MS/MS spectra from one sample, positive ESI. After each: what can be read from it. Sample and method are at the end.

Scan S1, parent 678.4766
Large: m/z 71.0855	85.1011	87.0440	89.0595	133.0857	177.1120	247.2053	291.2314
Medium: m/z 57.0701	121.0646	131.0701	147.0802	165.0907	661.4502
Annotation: Ion formula C35H68NO11+; adduct and structure open. Likely class: Phenol ethers. It comes off at 7.0 min.
Assigned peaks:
  57.0701 C4H9+
  71.0855 C5H11+
  85.1011 C6H13+
  87.0440 C4H7O2+
  89.0595 C4H9O2+
  121.0646 C8H9O+
  131.0701 C6H11O3+
  133.0857 C6H13O3+
  147.0802 C10H11O+
  165.0907 C10H13O2+
  177.1120 C8H17O4+
  247.2053 C17H27O+
  291.2314 C19H31O2+
  661.4502 C35H65O11+ (loss of NH3)

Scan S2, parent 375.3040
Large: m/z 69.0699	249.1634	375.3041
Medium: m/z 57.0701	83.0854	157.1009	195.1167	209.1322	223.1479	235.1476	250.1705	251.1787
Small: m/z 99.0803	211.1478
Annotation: Ion formula C28H39+; adduct and structure open. It comes off at 7.1 min.
Assigned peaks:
  57.0701 C4H9+
  69.0699 C5H9+
  83.0854 C6H11+
  157.1009 C12H13+
  195.1167 C15H15+
  209.1322 C16H17+
  211.1478 C16H19+
  223.1479 C17H19+
  235.1476 C18H19+
  249.1634 C19H21+
  250.1705 C19H22+•
  251.1787 C19H23+
  375.3041 C28H39+ precursor

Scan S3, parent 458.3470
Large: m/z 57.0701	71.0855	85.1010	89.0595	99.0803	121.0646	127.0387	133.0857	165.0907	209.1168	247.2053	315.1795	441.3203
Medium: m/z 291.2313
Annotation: Ion formula C25H48NO6+; adduct and structure open. It comes off at 7.1 min.
Assigned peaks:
  57.0701 C4H9+
  71.0855 C5H11+
  85.1010 C6H13+
  99.0803 C6H11O+
  121.0646 C8H9O+
  127.0387 C6H7O3+
  165.0907 C10H13O2+
  209.1168 C12H17O3+
  247.2053 C17H27O+
  315.1795 C16H27O6+
  441.3203 C25H45O6+ (loss of NH3)

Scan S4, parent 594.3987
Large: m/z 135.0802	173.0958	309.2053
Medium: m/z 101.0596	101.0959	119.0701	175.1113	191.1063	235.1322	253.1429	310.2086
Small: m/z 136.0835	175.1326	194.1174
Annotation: Likely formula C33H52O8 ([M+NH4]+, ion C33H56NO8+). Likely class: Benzene and substituted derivatives. It comes off at 7.1 min.
Chance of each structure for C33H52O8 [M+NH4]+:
  CCCCOCCOCC(O)COc1ccc(C(C)(C)c2ccc(OCC(O)COCCOCCCC)cc2)cc1 (in silico) (0.21)
  not listed (0.79)
Assigned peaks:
  101.0596 C5H9O2+
  101.0959 C6H13O+
  119.0701 C5H11O3+
  135.0802 C9H11O+
  173.0958 C12H13O+
  175.1113 C12H15O+
  175.1326 C9H19O3+
  191.1063 C12H15O2+
  235.1322 C14H19O3+
  253.1429 C14H21O4+
  309.2053 C18H29O4+

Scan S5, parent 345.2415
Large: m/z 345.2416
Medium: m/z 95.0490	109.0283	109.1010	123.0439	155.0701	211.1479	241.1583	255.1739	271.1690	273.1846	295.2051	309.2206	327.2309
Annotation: Ion formula C22H33O3+; adduct and structure open. It comes off at 7.1 min.
Assigned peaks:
  95.0490 C6H7O+
  109.0283 C6H5O2+
  109.1010 C8H13+
  123.0439 C7H7O2+
  155.0701 C8H11O3+
  211.1479 C16H19+
  241.1583 C17H21O+
  255.1739 C18H23O+ (loss of C4H10O2)
  271.1690 C18H23O2+ (loss of C4H10O)
  273.1846 C18H25O2+ (loss of C4H8O)
  295.2051 C21H27O+ (loss of CH6O2)
  309.2206 C22H29O+ (loss of 2 H2O)
  327.2309 C22H31O2+ (loss of H2O)
  345.2416 C22H33O3+ precursor

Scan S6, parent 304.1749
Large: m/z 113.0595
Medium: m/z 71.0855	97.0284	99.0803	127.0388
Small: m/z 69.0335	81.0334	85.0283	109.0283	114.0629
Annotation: Ion formula C14H26NO6+; adduct and structure open. It comes off at 7.2 min.
Assigned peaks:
  71.0855 C5H11+
  97.0284 C5H5O2+
  99.0803 C6H11O+
  113.0595 C6H9O2+
  127.0388 C6H7O3+

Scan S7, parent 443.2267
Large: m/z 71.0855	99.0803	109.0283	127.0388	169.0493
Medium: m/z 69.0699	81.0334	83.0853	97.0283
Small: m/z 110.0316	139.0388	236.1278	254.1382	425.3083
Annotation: Ion formula C22H35O9+; adduct and structure open. It comes off at 7.2 min.
Assigned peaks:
  69.0699 C5H9+
  71.0855 C5H11+
  81.0334 C5H5O+
  83.0853 C6H11+
  97.0283 C5H5O2+
  99.0803 C6H11O+
  109.0283 C6H5O2+
  127.0388 C6H7O3+
  139.0388 C7H7O3+
  169.0493 C8H9O4+

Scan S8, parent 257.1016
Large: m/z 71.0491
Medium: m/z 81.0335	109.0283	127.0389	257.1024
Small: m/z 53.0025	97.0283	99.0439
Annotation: Ion formula C12H17O6+; adduct and structure open. It comes off at 7.2 min.
Assigned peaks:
  71.0491 C4H7O+
  81.0335 C5H5O+
  109.0283 C6H5O2+
  127.0389 C6H7O3+
  257.1024 C12H17O6+ precursor

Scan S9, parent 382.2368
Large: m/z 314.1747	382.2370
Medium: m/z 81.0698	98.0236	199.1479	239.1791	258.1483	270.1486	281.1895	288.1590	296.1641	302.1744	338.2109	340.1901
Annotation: Ion formula C24H32NO3+; adduct and structure open. It comes off at 7.3 min.
Assigned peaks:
  81.0698 C6H9+
  98.0236 C4H4NO2+
  199.1479 C15H19+
  239.1791 C18H23+
  258.1483 C16H20NO2+
  270.1486 C17H20NO2+
  281.1895 C20H25O+
  288.1590 C17H22NO3+ (loss of C7H10)
  296.1641 C19H22NO2+ (loss of C5H10O)
  302.1744 C18H24NO3+ (loss of C6H8)
  314.1747 C19H24NO3+ (loss of C5H8)
  338.2109 C22H28NO2+ (loss of C2H4O)
  340.1901 C21H26NO3+ (loss of C3H6)
  382.2370 C24H32NO3+ precursor

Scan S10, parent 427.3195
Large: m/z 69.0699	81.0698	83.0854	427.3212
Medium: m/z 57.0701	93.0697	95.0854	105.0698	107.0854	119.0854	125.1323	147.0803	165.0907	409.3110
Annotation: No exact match. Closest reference: Ergosterol peroxide, CC(C)C(C)C=CC(C)C1CCC2C1(C)CCC1C23C=CC2(CC(O)CCC12C)OO3 ([M+H]+ 429.3363), shifted by -2.0157 (-H2). 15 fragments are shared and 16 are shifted. Formula C28H42O3, [M+H]+. The link is tentative. It comes off at 7.3 min.
Assigned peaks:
  57.0701 C4H9+
  69.0699 C5H9+
  81.0698 C6H9+
  83.0854 C6H11+
  93.0697 C7H9+
  95.0854 C7H11+
  105.0698 C8H9+
  107.0854 C8H11+
  119.0854 C9H11+
  147.0803 C10H11O+
  427.3212 C28H43O3+ precursor

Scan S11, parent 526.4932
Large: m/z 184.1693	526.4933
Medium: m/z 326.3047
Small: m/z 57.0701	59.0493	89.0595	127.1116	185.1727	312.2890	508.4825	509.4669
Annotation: Likely formula C31H63N3O3 ([M+H]+, ion C31H64N3O3+). It comes off at 7.3 min.
Chance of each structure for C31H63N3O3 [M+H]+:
  CCCCCCCC(=O)NCCCNCCCCNC(=O)CCCCCCCCCCCCCCCO (in silico) (0.06)
  CCCCCCCCCCCCCC(O)CC(=O)NCCCCNCCCNC(=O)CCCCCCC (in silico) (0.04)
  not listed (0.90)
Assigned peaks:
  127.1116 C8H15O+
  184.1693 C11H22NO+
  326.3047 C20H40NO2+
  526.4933 C31H64N3O3+ precursor

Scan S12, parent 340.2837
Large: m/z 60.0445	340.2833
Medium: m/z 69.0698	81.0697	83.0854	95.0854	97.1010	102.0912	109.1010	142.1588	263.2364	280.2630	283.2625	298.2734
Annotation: Ion formula C20H38NO3+; adduct and structure open. It comes off at 7.4 min.
Assigned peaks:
  60.0445 C2H6NO+
  69.0698 C5H9+
  81.0697 C6H9+
  83.0854 C6H11+
  95.0854 C7H11+
  97.1010 C7H13+
  102.0912 C5H12NO+
  109.1010 C8H13+
  142.1588 C9H20N+
  263.2364 C18H31O+ (loss of C2H7NO2)
  280.2630 C18H34NO+ (loss of C2H4O2)
  283.2625 C18H35O2+ (loss of C2H3NO)
  298.2734 C18H36NO2+ (loss of C2H2O)
  340.2833 C20H38NO3+ precursor

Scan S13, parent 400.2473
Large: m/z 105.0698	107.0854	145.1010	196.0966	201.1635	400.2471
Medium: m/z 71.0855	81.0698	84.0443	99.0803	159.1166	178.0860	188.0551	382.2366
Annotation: Formula C24H33NO4, ion [M+H]+. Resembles Altersetin (CC=CC=CC1C=CC2CC(C)CCC2C1(C)C(O)=C1C(=O)C(C(C)O)N=C1O) but not peak for peak; possibly an isomer. The spectrum does not separate it from CC=CC=CC1C=CC2CC(C)CCC2C1(C)C(=O)c1c(O)[nH]c(C(C)O)c1O. (Organoheterocyclic compounds > Pyrrolines). It comes off at 7.4 min.
Assigned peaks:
  81.0698 C6H9+
  84.0443 C4H6NO+
  105.0698 C8H9+
  107.0854 C8H11+
  145.1010 C11H13+
  159.1166 C12H15+
  178.0860 C10H12NO2+
  196.0966 C10H14NO3+
  201.1635 C15H21+
  382.2366 C24H32NO3+ (loss of H2O)
  400.2471 C24H34NO4+ precursor

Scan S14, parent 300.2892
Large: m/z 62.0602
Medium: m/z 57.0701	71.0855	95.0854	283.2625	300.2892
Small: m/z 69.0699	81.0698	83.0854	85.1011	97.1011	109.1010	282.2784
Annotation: [M+H]+ of Palmitoylethanolamide (C18H37NO2); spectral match. CCCCCCCCCCCCCCCC(=O)NCCO Shorthand NAE 16:0. Chain isomers are possible. (Carboximidic acids and derivatives). It comes off at 7.4 min.
Assigned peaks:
  57.0701 C4H9+
  62.0602 C2H8NO+
  69.0699 C5H9+
  71.0855 C5H11+
  81.0698 C6H9+
  83.0854 C6H11+
  85.1011 C6H13+
  95.0854 C7H11+
  97.1011 C7H13+
  109.1010 C8H13+
  282.2784 C18H36NO+ (loss of H2O)
  283.2625 C18H35O2+ (loss of NH3)
  300.2892 C18H38NO2+ precursor

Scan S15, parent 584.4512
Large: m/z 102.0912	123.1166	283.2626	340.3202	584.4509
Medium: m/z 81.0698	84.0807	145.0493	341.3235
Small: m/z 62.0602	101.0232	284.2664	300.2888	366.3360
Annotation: Likely formula C33H61NO7 ([M+H]+, ion C33H62NO7+). Likely class: Fatty Acyls. It comes off at 7.4 min.
Chance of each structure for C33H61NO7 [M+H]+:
  CCCCCCCCCCCCCCCC(=O)OCCN1C(C)(C)CC(OC(=O)CCC(=O)OCCO)CC1(C)C (in silico) (0.19)
  not listed (0.81)
Assigned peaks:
  81.0698 C6H9+
  84.0807 C5H10N+
  102.0912 C5H12NO+
  123.1166 C9H15+
  145.0493 C6H9O4+
  283.2626 C18H35O2+
  340.3202 C21H42NO2+
  366.3360 C23H44NO2+
  584.4509 C33H62NO7+ precursor

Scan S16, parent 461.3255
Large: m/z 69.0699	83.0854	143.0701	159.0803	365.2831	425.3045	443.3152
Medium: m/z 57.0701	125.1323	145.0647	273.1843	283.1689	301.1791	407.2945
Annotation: Ion formula C28H45O5+; adduct and structure open. It comes off at 7.5 min.
Assigned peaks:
  57.0701 C4H9+
  69.0699 C5H9+
  83.0854 C6H11+
  125.1323 C9H17+
  143.0701 C7H11O3+
  145.0647 C10H9O+
  159.0803 C11H11O+
  273.1843 C18H25O2+
  301.1791 C19H25O3+
  365.2831 C26H37O+ (loss of C2H8O4)
  407.2945 C28H39O2+ (loss of 3 H2O)
  425.3045 C28H41O3+ (loss of 2 H2O)
  443.3152 C28H43O4+ (loss of H2O)

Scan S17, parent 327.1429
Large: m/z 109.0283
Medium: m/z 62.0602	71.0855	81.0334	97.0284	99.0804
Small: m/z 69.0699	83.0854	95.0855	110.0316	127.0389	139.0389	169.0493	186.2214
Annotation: Ion formula C16H23O7+; adduct and structure open. It comes off at 7.5 min.
Assigned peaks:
  71.0855 C5H11+
  81.0334 C5H5O+
  97.0284 C5H5O2+
  99.0804 C6H11O+
  109.0283 C6H5O2+
  139.0389 C7H7O3+
  169.0493 C8H9O4+

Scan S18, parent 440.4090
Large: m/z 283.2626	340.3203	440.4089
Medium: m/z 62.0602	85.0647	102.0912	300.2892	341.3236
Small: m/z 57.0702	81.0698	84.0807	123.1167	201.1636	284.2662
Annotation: Likely formula C27H53NO3 ([M+H]+, ion C27H54NO3+). It comes off at 7.5 min.
Chance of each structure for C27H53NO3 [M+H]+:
  CCCCCCCCCCCCCCCC(=O)OCCN1C(C)(C)CC(O)CC1(C)C (in silico) (0.20)
  not listed (0.80)
Assigned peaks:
  57.0702 C4H9+
  62.0602 C2H8NO+
  81.0698 C6H9+
  84.0807 C5H10N+
  85.0647 C5H9O+
  102.0912 C5H12NO+
  123.1167 C9H15+
  201.1636 C15H21+
  283.2626 C18H35O2+
  300.2892 C18H38NO2+
  340.3203 C21H42NO2+
  440.4089 C27H54NO3+ precursor

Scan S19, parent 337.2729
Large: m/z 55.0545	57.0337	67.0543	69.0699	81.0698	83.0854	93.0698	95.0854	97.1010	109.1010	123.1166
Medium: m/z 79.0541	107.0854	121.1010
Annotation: Ion formula C21H37O3+; adduct and structure open. It comes off at 7.5 min.
Assigned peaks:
  55.0545 C4H7+
  57.0337 C3H5O+
  67.0543 C5H7+
  69.0699 C5H9+
  79.0541 C6H7+
  81.0698 C6H9+
  83.0854 C6H11+
  93.0698 C7H9+
  95.0854 C7H11+
  97.1010 C7H13+
  107.0854 C8H11+
  109.1010 C8H13+
  121.1010 C9H13+
  123.1166 C9H15+

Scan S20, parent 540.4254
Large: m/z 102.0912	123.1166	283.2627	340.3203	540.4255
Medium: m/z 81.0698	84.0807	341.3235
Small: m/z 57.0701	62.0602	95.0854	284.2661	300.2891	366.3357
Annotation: Ion formula C31H58NO6+; adduct and structure open. Likely class: Fatty Acyls. It comes off at 7.6 min.
Assigned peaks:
  62.0602 C2H8NO+
  81.0698 C6H9+
  84.0807 C5H10N+
  102.0912 C5H12NO+
  123.1166 C9H15+
  283.2627 C18H35O2+
  340.3203 C21H42NO2+
  366.3357 C23H44NO2+
  540.4255 C31H58NO6+ precursor

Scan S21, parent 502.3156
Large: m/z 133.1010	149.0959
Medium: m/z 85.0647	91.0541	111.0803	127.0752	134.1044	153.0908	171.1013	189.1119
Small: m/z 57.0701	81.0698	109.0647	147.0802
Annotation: [M+NH4]+ of C29H40O6; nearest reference CCCc1ccc(C2OC(C(O)CO)C3OC(c4ccc(CCC)cc4)OC(CCC)C3O2)cc1, or a close isomer. Compound class: Benzene and substituted derivatives. It comes off at 7.6 min.
Assigned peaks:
  85.0647 C5H9O+
  91.0541 C7H7+
  109.0647 C7H9O+
  133.1010 C10H13+
  147.0802 C10H11O+
  149.0959 C10H13O+
  153.0908 C9H13O2+
  171.1013 C9H15O3+
  189.1119 C9H17O4+

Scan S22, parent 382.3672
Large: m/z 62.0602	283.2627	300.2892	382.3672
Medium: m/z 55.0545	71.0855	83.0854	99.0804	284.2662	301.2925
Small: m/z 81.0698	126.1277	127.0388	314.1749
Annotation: Fragments are those of a N-acylethanolamine. Mass fits NAE 22:1, C24H47NO2, as [M+H]+. It comes off at 7.7 min.
Assigned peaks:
  55.0545 C4H7+
  62.0602 C2H8NO+
  71.0855 C5H11+
  83.0854 C6H11+
  99.0804 C6H11O+
  283.2627 C18H35O2+ (loss of C6H13N)
  300.2892 C18H38NO2+ (loss of C6H10)
  382.3672 C24H48NO2+ precursor

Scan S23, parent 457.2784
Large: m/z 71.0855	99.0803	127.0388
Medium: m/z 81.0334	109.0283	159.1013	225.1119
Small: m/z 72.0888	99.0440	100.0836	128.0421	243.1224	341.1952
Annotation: Ion formula C24H41O8+; adduct and structure open. It comes off at 7.7 min.
Assigned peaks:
  71.0855 C5H11+
  81.0334 C5H5O+
  99.0803 C6H11O+
  109.0283 C6H5O2+
  127.0388 C6H7O3+
  159.1013 C8H15O3+
  225.1119 C12H17O4+
  341.1952 C18H29O6+

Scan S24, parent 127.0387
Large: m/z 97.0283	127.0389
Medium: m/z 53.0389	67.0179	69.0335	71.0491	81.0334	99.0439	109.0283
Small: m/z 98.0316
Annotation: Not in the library, but it fragments like Vanillin (COc1cc(C=O)ccc1O) offset by -26.0157 = -C2H2. 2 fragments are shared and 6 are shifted. So [M+H]+ of C6H6O3. Probably C2H2 fewer; the site is not known. The link is tentative. Co-elutes with S23, which gives this ion as a fragment: possibly formed in the source. It comes off at 7.7 min.
Assigned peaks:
  53.0389 C4H5+ (loss of C2H2O3)
  69.0335 C4H5O+ (loss of C2H2O2)
  71.0491 C4H7O+ (loss of C2O2)
  81.0334 C5H5O+ (loss of CH2O2)
  97.0283 C5H5O2+ (loss of CH2O)
  99.0439 C5H7O2+ (loss of CO)
  109.0283 C6H5O2+ (loss of H2O)
  127.0389 C6H7O3+ precursor

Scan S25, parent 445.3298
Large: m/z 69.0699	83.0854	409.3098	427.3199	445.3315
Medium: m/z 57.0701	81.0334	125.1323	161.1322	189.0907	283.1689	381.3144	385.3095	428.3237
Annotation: Ion formula C28H45O4+; adduct and structure open. It comes off at 7.7 min.
Assigned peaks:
  57.0701 C4H9+
  69.0699 C5H9+
  81.0334 C5H5O+
  83.0854 C6H11+
  125.1323 C9H17+
  161.1322 C12H17+
  189.0907 C12H13O2+
  381.3144 C27H41O+ (loss of CH2O2 + H2O)
  385.3095 C26H41O2+ (loss of C2H4O2)
  409.3098 C28H41O2+ (loss of 2 H2O)
  427.3199 C28H43O3+ (loss of H2O)
  445.3315 C28H45O4+ precursor

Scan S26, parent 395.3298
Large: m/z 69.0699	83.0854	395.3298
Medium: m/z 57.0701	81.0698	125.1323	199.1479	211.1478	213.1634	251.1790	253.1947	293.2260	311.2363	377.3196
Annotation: Ion formula C28H43O+; adduct and structure open. Likely class: Steroids and steroid derivatives. It comes off at 7.7 min.
Assigned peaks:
  57.0701 C4H9+
  69.0699 C5H9+
  81.0698 C6H9+
  83.0854 C6H11+
  125.1323 C9H17+
  199.1479 C15H19+
  211.1478 C16H19+
  213.1634 C16H21+
  251.1790 C19H23+
  253.1947 C19H25+
  293.2260 C22H29+
  311.2363 C22H31O+ (loss of C6H12)
  377.3196 C28H41+ (loss of H2O)
  395.3298 C28H43O+ precursor

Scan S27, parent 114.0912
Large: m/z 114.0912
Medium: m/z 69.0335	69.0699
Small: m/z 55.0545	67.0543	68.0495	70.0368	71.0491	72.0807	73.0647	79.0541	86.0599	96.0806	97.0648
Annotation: Ion formula C6H12NO+; adduct and structure open. It comes off at 7.8 min.
Assigned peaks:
  55.0545 C4H7+ (loss of C2H5NO)
  67.0543 C5H7+ (loss of CH5NO)
  68.0495 C4H6N+ (loss of C2H6O)
  69.0335 C4H5O+ (loss of C2H7N)
  69.0699 C5H9+ (loss of CH3NO)
  71.0491 C4H7O+ (loss of C2H5N)
  72.0807 C4H10N+ (loss of C2H2O)
  73.0647 C4H9O+ (loss of C2H3N)
  79.0541 C6H7+ (loss of H2O + NH3)
  86.0599 C4H8NO+ (loss of C2H4)
  96.0806 C6H10N+ (loss of H2O)
  97.0648 C6H9O+ (loss of NH3)
  114.0912 C6H12NO+ precursor

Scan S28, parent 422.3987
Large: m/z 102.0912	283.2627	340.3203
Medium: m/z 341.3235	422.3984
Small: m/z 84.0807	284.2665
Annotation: Ion formula C27H52NO2+; adduct and structure open. It comes off at 7.9 min.
Assigned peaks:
  84.0807 C5H10N+
  102.0912 C5H12NO+
  283.2627 C18H35O2+
  340.3203 C21H42NO2+ (loss of C6H10)
  422.3984 C27H52NO2+ precursor

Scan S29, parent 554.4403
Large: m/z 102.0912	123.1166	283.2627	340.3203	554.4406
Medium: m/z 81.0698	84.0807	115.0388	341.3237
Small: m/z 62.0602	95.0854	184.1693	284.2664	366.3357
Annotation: Ion formula C32H60NO6+; adduct and structure open. Likely class: Fatty Acyls. It comes off at 7.9 min.
Assigned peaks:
  62.0602 C2H8NO+
  81.0698 C6H9+
  84.0807 C5H10N+
  102.0912 C5H12NO+
  115.0388 C5H7O3+
  123.1166 C9H15+
  283.2627 C18H35O2+
  340.3203 C21H42NO2+
  366.3357 C23H44NO2+
  554.4406 C32H60NO6+ precursor

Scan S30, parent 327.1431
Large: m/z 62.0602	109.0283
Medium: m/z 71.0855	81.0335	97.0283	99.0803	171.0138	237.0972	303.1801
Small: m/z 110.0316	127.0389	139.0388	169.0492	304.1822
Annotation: Ion formula C16H23O7+; adduct and structure open. It comes off at 7.9 min.
Assigned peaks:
  71.0855 C5H11+
  81.0335 C5H5O+
  97.0283 C5H5O2+
  99.0803 C6H11O+
  109.0283 C6H5O2+
  139.0388 C7H7O3+
  169.0492 C8H9O4+
  237.0972 C9H17O7+ (loss of C7H6)

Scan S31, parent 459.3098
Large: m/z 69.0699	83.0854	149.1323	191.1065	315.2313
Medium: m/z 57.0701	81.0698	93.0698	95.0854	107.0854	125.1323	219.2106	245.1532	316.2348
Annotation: Ion formula C28H43O5+; adduct and structure open. Likely class: Prenol lipids. It comes off at 7.9 min.
Assigned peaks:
  57.0701 C4H9+
  69.0699 C5H9+
  81.0698 C6H9+
  83.0854 C6H11+
  93.0698 C7H9+
  95.0854 C7H11+
  107.0854 C8H11+
  125.1323 C9H17+
  149.1323 C11H17+
  191.1065 C12H15O2+
  219.2106 C16H27+
  245.1532 C16H21O2+
  315.2313 C21H31O2+

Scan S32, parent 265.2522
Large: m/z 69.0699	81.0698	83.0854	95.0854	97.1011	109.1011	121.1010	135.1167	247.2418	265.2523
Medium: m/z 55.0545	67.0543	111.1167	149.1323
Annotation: Ion formula C18H33O+; adduct and structure open. Likely class: Fatty Acyls. It comes off at 7.9 min.
Assigned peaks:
  55.0545 C4H7+
  67.0543 C5H7+
  69.0699 C5H9+
  81.0698 C6H9+
  83.0854 C6H11+
  95.0854 C7H11+
  97.1011 C7H13+
  109.1011 C8H13+
  111.1167 C8H15+
  121.1010 C9H13+
  135.1167 C10H15+
  149.1323 C11H17+
  247.2418 C18H31+ (loss of H2O)
  265.2523 C18H33O+ precursor

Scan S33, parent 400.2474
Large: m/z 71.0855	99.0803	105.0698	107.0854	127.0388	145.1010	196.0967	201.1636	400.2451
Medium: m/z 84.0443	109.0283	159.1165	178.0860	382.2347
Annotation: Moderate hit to Altersetin, CC=CC=CC1C=CC2CC(C)CCC2C1(C)C(O)=C1C(=O)C(C(C)O)N=C1O; C24H33NO4 as [M+H]+. The formula is firmer than the structure. Alternative with the same formula: CC=CC=CC1C=CC2CC(C)CCC2C1(C)C(=O)c1c(O)[nH]c(C(C)O)c1O. Compound class: Organoheterocyclic compounds / Pyrrolines. It comes off at 7.9 min.
Assigned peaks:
  84.0443 C4H6NO+
  105.0698 C8H9+
  107.0854 C8H11+
  145.1010 C11H13+
  159.1165 C12H15+
  178.0860 C10H12NO2+
  196.0967 C10H14NO3+
  201.1636 C15H21+
  400.2451 C24H34NO4+ precursor

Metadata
Organism: Alternaria
Acquired on: Q Exactive
Sample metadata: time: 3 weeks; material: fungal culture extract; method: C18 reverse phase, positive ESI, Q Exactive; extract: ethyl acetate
Dataset: Chemical and Genetic Fungal Diversity
